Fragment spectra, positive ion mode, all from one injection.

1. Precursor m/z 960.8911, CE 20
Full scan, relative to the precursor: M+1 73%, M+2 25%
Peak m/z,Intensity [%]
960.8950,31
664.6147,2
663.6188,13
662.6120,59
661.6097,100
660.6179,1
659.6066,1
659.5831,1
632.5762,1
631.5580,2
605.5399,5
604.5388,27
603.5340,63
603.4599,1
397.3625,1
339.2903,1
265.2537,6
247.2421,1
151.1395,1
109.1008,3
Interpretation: Ion formula C61H118NO6+; adduct and structure open. (p = 1.00). Observed at 10.7 min.
Peak assignments: 265.2537: C18H33O+; 603.5340: C39H71O4+; 661.6097: C43H81O4+; 662.6120: C42H80NO4+; 960.8950: C61H118NO6+ (precursor)

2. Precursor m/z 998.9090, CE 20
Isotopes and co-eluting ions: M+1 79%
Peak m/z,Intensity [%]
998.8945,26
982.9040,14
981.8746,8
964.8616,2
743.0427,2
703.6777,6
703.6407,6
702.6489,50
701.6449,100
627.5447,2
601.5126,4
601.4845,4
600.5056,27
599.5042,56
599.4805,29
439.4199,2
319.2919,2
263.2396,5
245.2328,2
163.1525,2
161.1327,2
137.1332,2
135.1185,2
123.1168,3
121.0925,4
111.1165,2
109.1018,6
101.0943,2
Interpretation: triacylglycerol; TG 61:4; C64H116O6; [M+NH4]+. Observed at 10.7 min.
Peak assignments: 109.1018: C8H13+; 599.5042: C39H67O4+; 701.6449: C46H85O4+

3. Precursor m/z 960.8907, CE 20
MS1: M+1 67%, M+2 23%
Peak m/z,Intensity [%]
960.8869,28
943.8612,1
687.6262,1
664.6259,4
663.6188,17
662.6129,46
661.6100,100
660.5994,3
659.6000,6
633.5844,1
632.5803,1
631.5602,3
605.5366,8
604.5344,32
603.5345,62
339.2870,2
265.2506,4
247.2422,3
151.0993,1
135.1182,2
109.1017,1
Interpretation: Ion formula C61H118NO6+; adduct and structure open. Likely class: Glycerolipids. (p = 1.00). Observed at 10.7 min.
Peak assignments: 603.5345: C39H71O4+; 604.5344: C38H70NO4+; 659.6000: C43H79O4+; 661.6100: C43H81O4+; 664.6259: C42H82NO4+; 960.8869: C61H118NO6+ (precursor)

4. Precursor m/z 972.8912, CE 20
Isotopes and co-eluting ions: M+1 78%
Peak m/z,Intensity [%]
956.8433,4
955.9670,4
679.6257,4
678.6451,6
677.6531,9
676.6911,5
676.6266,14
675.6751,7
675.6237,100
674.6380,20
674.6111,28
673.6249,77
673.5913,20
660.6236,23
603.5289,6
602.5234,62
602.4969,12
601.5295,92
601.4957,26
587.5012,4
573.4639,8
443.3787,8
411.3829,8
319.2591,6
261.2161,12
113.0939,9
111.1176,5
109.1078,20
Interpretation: Ion formula C62H118NO6+; adduct and structure open. Likely class: Glycerolipids. (p = 0.96). Observed at 10.7 min.
Peak assignments: 111.1176: C8H15+; 411.3829: C26H51O3+; 587.5012: C38H67O4+; 602.5234: C39H70O4+•; 674.6111: C43H80NO4+; 675.6237: C44H83O4+; 679.6257: C43H83O5+

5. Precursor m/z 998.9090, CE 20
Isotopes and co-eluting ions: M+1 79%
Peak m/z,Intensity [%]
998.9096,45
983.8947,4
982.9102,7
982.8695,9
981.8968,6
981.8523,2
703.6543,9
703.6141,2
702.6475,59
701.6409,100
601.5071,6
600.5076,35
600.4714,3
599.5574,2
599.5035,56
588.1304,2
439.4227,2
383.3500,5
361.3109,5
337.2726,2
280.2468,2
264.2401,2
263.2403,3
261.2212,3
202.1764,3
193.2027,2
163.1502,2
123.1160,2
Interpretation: triacylglycerol; TG 61:4; C64H116O6; [M+NH4]+. Observed at 10.7 min.
Peak assignments: 361.3109: C24H41O2+; 383.3500: C24H47O3+; 599.5035: C39H67O4+; 600.5076: C39H68O4+•; 701.6409: C46H85O4+; 702.6475: C46H86O4+•; 998.9096: C64H120NO6+ (precursor)

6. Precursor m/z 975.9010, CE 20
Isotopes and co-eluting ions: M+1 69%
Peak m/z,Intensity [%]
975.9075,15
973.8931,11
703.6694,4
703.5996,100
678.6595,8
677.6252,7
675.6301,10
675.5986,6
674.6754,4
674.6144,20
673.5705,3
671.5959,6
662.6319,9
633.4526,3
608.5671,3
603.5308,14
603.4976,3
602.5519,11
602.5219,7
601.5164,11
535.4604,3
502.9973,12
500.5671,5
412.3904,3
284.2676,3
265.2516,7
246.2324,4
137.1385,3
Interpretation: No confident match or formula. Observed at 10.7 min.

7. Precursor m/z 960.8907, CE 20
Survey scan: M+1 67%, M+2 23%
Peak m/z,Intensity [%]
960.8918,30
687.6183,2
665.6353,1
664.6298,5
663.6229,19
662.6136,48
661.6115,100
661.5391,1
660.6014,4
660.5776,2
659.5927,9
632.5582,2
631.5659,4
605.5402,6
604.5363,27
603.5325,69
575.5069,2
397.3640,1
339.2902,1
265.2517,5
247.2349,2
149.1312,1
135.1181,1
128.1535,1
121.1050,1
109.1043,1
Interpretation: [M+NH4]+ of TG 58:2, C61H114O6 (rule-based lipid annotation). Only the total of carbons and double bonds is known. Observed at 10.7 min.
Peak assignments: 265.2517: C18H33O+; 603.5325: C39H71O4+; 631.5659: C41H75O4+; 659.5927: C43H79O4+; 661.6115: C43H81O4+; 960.8918: C61H118NO6+ (precursor)

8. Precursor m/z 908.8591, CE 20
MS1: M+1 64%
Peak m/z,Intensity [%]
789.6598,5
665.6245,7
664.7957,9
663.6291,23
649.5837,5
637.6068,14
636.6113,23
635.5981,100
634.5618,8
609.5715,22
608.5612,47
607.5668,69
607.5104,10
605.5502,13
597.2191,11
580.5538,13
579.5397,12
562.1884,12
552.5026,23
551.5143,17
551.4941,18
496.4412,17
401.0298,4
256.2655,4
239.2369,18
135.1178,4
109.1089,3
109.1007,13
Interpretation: Ion formula C57H114NO6+; adduct and structure open. Likely class: Glycerolipids. (p = 0.97). Observed at 10.7 min.
Peak assignments: 109.1007: C8H13+; 135.1178: C10H15+; 239.2369: C16H31O+; 256.2655: C16H34NO+; 552.5026: C34H66NO4+; 607.5668: C39H75O4+; 608.5612: C38H74NO4+; 635.5981: C41H79O4+; 663.6291: C43H83O4+

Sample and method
Listed for the study as a whole: Oryza sativa, blank sample, Lactuca sativa var. capitata, Allium cepa
Mass spectrometer: Waters Xevo G2 Q-Tof
This injection: organism: Cucurbita maxima; tissue: seed
Project: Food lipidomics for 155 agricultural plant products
